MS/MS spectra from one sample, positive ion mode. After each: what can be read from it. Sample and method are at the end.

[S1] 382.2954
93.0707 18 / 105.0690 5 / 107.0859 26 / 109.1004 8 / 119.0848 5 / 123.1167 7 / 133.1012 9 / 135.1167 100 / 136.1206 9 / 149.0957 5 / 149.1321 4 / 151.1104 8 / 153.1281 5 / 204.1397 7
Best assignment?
Ion C22H40NO4+, likely [M+NH4]+ of C22H36O4; structure open. Elutes at 7.5 min.
Fragment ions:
105.0690 C8H9+
107.0859 C8H11+
109.1004 C8H13+
119.0848 C9H11+
149.1321 C11H17+

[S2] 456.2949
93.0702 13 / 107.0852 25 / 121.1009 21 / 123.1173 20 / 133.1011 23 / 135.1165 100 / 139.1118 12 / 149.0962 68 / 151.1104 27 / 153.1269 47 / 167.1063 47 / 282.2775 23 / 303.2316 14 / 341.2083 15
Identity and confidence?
The ion is C24H42NO7+. Elutes at 6.7 min.
Fragment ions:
93.0702 C7H9+
107.0852 C8H11+
139.1118 C9H15O+
167.1063 C10H15O2+
282.2775 C18H36NO+
303.2316 C20H31O2+

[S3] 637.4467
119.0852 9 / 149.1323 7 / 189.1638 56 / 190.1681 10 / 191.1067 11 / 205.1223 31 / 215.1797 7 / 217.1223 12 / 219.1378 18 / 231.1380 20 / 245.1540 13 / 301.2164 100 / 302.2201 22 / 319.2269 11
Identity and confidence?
The ion is C40H61O6+. Elutes at 6.5 min.
Fragment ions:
119.0852 C9H11+
149.1323 C11H17+
189.1638 C14H21+
191.1067 C12H15O2+
205.1223 C13H17O2+
215.1797 C16H23+
217.1223 C14H17O2+
219.1378 C14H19O2+
231.1380 C15H19O2+
245.1540 C16H21O2+
301.2164 C20H29O2+
319.2269 C20H31O3+

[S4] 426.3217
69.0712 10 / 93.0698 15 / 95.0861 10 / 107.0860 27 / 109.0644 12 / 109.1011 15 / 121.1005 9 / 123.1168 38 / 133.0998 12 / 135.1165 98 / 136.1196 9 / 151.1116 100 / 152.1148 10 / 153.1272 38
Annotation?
Ion C24H44NO5+, likely [M+NH4]+ of C24H40O5; structure open. Elutes at 7.5 min.
Fragment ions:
93.0698 C7H9+
95.0861 C7H11+
107.0860 C8H11+
109.0644 C7H9O+
109.1011 C8H13+

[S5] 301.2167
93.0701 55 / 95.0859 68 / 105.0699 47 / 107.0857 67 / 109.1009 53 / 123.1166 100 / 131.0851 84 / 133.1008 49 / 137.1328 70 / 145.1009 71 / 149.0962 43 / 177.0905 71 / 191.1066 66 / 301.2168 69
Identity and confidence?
The ion is C20H29O2+. Elutes at 7.3 min.
Fragment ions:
93.0701 C7H9+
95.0859 C7H11+
105.0699 C8H9+
107.0857 C8H11+
109.1009 C8H13+
131.0851 C10H11+
137.1328 C10H17+
145.1009 C11H13+
177.0905 C11H13O2+
191.1066 C12H15O2+
301.2168 precursor

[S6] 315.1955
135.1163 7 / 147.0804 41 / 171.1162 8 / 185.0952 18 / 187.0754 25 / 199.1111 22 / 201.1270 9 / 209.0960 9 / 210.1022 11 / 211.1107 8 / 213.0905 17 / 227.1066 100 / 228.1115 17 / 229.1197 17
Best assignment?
The ion is C20H27O3+. Elutes at 7.2 min.
Fragment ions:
147.0804 C10H11O+
171.1162 C13H15+
185.0952 C13H13O+
187.0754 C12H11O2+
199.1111 C14H15O+
201.1270 C14H17O+
211.1107 C15H15O+
213.0905 C14H13O2+
227.1066 C15H15O2+ (C5H12O lost)

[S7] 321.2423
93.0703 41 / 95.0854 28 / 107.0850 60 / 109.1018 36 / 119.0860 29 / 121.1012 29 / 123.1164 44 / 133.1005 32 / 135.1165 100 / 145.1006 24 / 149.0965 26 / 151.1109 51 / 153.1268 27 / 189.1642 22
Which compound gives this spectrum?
Ion C20H33O3+, likely [M+H]+ of C20H32O3; structure open. Elutes at 6.7 min.
Fragment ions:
93.0703 C7H9+
95.0854 C7H11+
107.0850 C8H11+
109.1018 C8H13+
119.0860 C9H11+
145.1006 C11H13+
189.1642 C14H21+

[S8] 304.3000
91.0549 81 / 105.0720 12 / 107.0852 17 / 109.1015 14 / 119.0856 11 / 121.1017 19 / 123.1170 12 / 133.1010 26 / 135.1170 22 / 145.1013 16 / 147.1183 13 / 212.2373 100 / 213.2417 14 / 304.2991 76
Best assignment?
The ion is C21H38N+. Likely class: Benzene and substituted derivatives. Elutes at 6.9 min.
Fragment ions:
91.0549 C7H7+
107.0852 C8H11+
109.1015 C8H13+
119.0856 C9H11+
145.1013 C11H13+
212.2373 C14H30N+ (C7H8 lost)
304.2991 precursor

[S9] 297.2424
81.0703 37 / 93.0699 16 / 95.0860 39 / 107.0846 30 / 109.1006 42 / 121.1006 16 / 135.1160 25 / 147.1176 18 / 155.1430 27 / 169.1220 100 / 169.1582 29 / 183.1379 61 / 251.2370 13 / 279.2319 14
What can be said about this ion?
The ion is C18H33O3+. Elutes at 7.6 min.
Fragment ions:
81.0703 C6H9+
93.0699 C7H9+
95.0860 C7H11+
107.0846 C8H11+
109.1006 C8H13+
147.1176 C11H15+
155.1430 C10H19O+
169.1220 C10H17O2+
169.1582 C11H21O+
183.1379 C11H19O2+
251.2370 C17H31O+ (CH2O2 lost)
279.2319 C18H31O2+ (H2O lost)

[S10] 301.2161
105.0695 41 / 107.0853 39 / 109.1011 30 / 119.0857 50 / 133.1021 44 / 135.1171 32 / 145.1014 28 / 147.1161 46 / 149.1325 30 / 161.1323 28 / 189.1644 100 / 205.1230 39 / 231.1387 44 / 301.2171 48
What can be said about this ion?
The ion is C20H29O2+. Elutes at 6.5 min.
Fragment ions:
105.0695 C8H9+
107.0853 C8H11+
109.1011 C8H13+
119.0857 C9H11+
145.1014 C11H13+
147.1161 C11H15+
149.1325 C11H17+
161.1323 C12H17+
189.1644 C14H21+
205.1230 C13H17O2+ (C7H12 lost)
231.1387 C15H19O2+ (C5H10 lost)
301.2171 precursor

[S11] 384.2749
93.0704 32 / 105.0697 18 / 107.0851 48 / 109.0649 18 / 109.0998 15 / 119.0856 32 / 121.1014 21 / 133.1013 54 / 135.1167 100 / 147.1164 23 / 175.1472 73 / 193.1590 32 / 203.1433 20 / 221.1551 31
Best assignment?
Ion C21H38NO5+, likely [M+NH4]+ of C21H34O5; structure open. Elutes at 6.5 min.
Fragment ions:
93.0704 C7H9+
105.0697 C8H9+
107.0851 C8H11+
109.0649 C7H9O+
119.0856 C9H11+
147.1164 C11H15+
175.1472 C13H19+
193.1590 C13H21O+
203.1433 C14H19O+

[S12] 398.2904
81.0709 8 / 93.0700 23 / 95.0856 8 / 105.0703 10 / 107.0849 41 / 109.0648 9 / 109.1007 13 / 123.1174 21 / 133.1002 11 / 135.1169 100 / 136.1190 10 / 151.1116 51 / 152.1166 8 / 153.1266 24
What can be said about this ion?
Ion C22H40NO5+, likely [M+NH4]+ of C22H36O5; structure open. Likely class: Prenol lipids. Elutes at 7.6 min.
Fragment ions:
93.0700 C7H9+
95.0856 C7H11+
105.0703 C8H9+
107.0849 C8H11+
109.0648 C7H9O+
109.1007 C8H13+

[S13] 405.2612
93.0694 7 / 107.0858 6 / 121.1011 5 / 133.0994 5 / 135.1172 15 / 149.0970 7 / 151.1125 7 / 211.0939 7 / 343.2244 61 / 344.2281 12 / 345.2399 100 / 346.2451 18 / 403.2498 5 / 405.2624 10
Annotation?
Ion C22H38NaO5+, likely [M+Na]+ of C22H38O5; structure open. Likely class: Prenol lipids. Elutes at 6.6 min.
Fragment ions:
93.0694 C7H9+
107.0858 C8H11+
211.0939 C9H16NaO4+
345.2399 C20H34NaO3+ (C2H4O2 lost)
405.2624 precursor

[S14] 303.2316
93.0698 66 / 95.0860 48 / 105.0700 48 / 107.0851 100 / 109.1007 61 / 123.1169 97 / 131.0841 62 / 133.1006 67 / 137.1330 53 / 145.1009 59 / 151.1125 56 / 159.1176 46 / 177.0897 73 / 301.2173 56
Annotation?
The ion is C20H31O2+. Elutes at 7.3 min.
Fragment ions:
93.0698 C7H9+
95.0860 C7H11+
105.0700 C8H9+
107.0851 C8H11+
109.1007 C8H13+
137.1330 C10H17+
145.1009 C11H13+
177.0897 C11H13O2+

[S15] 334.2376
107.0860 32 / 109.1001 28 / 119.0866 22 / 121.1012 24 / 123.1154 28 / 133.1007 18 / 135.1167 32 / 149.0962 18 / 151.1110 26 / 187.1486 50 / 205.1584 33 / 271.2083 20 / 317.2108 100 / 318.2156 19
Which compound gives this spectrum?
Ion C20H32NO3+, likely [M+NH4]+ of C20H28O3; structure open. Elutes at 6.7 min.
Fragment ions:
107.0860 C8H11+
109.1001 C8H13+
187.1486 C14H19+
205.1584 C14H21O+
317.2108 C20H29O3+ (NH3 lost)

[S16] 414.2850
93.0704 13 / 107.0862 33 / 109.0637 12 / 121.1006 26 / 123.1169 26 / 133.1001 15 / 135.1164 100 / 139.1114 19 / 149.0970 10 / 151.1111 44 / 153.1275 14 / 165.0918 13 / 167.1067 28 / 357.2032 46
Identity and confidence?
Ion C22H40NO6+, likely [M+NH4]+ of C22H36O6; structure open. Elutes at 6.8 min.
Fragment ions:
93.0704 C7H9+
107.0862 C8H11+
109.0637 C7H9O+
139.1114 C9H15O+
165.0918 C10H13O2+
167.1067 C10H15O2+

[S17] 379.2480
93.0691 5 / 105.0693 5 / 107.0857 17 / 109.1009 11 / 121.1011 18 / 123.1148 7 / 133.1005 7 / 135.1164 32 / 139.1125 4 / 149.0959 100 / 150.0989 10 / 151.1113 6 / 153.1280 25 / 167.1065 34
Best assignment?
The ion is C22H35O5+. Elutes at 6.7 min.
Fragment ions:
93.0691 C7H9+
105.0693 C8H9+
107.0857 C8H11+
109.1009 C8H13+
139.1125 C9H15O+
167.1065 C10H15O2+

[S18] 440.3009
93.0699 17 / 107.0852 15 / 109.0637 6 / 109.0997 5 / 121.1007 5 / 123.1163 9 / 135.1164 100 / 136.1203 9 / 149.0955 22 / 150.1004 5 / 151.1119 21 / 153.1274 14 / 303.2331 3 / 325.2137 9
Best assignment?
Ion C24H42NO6+, likely [M+NH4]+ of C24H38O6; structure open. Elutes at 7.2 min.
Fragment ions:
93.0699 C7H9+
107.0852 C8H11+
109.0637 C7H9O+

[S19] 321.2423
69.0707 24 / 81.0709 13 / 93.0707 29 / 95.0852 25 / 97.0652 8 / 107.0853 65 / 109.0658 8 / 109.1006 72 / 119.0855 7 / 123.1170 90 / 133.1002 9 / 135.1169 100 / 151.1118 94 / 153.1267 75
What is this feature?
Ion C20H33O3+, likely [M+H]+ of C20H32O3; structure open. Elutes at 7.3 min.
Fragment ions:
69.0707 C5H9+
93.0707 C7H9+
95.0852 C7H11+
97.0652 C6H9O+
107.0853 C8H11+
109.1006 C8H13+
119.0855 C9H11+

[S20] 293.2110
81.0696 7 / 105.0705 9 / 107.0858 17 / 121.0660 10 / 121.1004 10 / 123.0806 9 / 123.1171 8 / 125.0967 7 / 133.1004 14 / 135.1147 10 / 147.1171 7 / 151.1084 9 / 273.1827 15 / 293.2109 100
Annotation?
The ion is C18H29O3+. Elutes at 6.6 min.
Fragment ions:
81.0696 C6H9+
105.0705 C8H9+
107.0858 C8H11+
125.0967 C8H13O+
147.1171 C11H15+
293.2109 precursor

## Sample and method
Source given for the study: food metagenome
Acquired on: maXis
Study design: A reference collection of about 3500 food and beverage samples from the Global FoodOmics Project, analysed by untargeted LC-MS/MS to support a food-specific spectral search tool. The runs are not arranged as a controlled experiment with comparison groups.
Extract: ethanol
Method: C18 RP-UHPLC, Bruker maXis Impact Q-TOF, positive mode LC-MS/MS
Material: food and beverage
Title: Global Foodomics dataset 3500
